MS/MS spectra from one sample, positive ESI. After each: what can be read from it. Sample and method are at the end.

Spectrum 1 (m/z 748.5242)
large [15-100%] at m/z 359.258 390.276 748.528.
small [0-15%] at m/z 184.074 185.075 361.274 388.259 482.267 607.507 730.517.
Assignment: The ion is C43H75NO7P+. Confidence 1.00. Retention 384 s.
Peaks: 184.074 C5H15NO4P+ | 359.258 C23H35O3+ | 361.274 C23H37O3+ | 388.259 C24H36O4+• | 390.276 C20H41NO4P+ | 482.267 C25H41NO6P+ | 730.517 C43H73NO6P+ (loss of H2O) | 748.528 precursor

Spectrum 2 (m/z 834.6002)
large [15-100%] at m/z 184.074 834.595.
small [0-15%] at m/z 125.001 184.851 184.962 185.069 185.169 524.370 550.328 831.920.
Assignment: PC 40:6, C48H84NO8P, [M+H]+; phosphatidylcholine by its class-specific fragments. Retention 404 s.
Peaks: 125.001 C2H6O4P+ | 184.074 C5H15NO4P+ | 524.370 C26H55NO7P+ | 550.328 C30H49NO6P+ | 834.595 precursor

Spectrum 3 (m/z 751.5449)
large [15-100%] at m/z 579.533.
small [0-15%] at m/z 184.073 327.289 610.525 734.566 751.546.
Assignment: The ion is C40H80O10P+. Confidence 1.00. Retention 389 s.
Peaks: 579.533 C37H71O4+ (loss of C3H9O6P) | 751.546 precursor

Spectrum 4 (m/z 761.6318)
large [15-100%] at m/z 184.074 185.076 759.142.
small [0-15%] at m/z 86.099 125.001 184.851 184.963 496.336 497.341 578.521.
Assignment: No confident match or formula. Retention 400 s.

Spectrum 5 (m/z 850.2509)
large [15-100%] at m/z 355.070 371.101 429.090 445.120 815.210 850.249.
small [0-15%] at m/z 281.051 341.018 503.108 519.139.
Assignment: Unassigned. Retention 375 s.

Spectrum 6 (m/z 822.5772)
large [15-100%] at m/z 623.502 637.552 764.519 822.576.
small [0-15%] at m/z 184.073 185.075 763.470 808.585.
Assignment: Unknown. Retention 380 s.

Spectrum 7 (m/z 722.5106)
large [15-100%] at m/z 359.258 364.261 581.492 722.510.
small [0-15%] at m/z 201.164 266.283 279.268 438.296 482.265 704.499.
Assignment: Likely formula C41H72NO7P ([M+H]+, ion C41H73NO7P+). Confidence 0.99. Retention 379 s.
Peaks: 266.283 C18H36N+ | 279.268 C19H35O+ | 359.258 C23H35O3+ | 364.261 C18H39NO4P+ | 482.265 C25H41NO6P+ | 722.510 precursor

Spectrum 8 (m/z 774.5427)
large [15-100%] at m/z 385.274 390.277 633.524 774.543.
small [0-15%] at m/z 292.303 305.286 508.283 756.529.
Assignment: Likely formula C45H76NO7P ([M+H]+, ion C45H77NO7P+). Confidence 1.00. Retention 400 s.
Peaks: 385.274 C25H37O3+ | 390.277 C20H41NO4P+ | 508.283 C27H43NO6P+ | 633.524 C43H69O3+ (loss of C2H8NO4P) | 774.543 precursor

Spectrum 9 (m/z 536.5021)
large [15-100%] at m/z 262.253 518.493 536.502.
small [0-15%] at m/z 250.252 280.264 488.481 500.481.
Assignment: Likely formula C34H65NO3 ([M+H]+, ion C34H66NO3+). Class: Sphingolipids. Confidence 1.00. Retention 387 s.
Peaks: 250.252 C17H32N+ | 262.253 C18H32N+ | 280.264 C18H34NO+ | 500.481 C34H62NO+ (loss of 2 H2O) | 518.493 C34H64NO2+ (loss of H2O) | 536.502 precursor

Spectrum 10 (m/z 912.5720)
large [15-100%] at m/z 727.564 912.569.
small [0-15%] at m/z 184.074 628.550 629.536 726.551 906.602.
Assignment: [M+H]+ of PS 46:10, C52H82NO10P (rule-based lipid annotation). Retention 360 s.
Peaks: 629.536 C37H73O7+ | 912.569 precursor

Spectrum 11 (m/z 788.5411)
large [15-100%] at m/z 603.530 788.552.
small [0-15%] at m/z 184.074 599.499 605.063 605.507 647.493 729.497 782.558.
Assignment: The ion is C42H79NO10P+. Class: Glycerophospholipids. Confidence 1.00. Retention 372 s.
Peaks: 184.074 C5H15NO4P+ | 605.507 C38H70O3P+ (loss of C4H9NO7) | 788.552 precursor

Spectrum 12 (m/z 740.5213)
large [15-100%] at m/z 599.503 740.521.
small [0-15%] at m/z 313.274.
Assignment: The ion is C41H75NO8P+. Confidence 1.00. Retention 384 s.
Peaks: 313.274 C19H37O3+ | 599.503 C39H67O4+ (loss of C2H8NO4P) | 740.521 precursor

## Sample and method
Species: Mus musculus
Health: control
Method: positive ion mode
Material: Retina
Genotype: db/m control
Project: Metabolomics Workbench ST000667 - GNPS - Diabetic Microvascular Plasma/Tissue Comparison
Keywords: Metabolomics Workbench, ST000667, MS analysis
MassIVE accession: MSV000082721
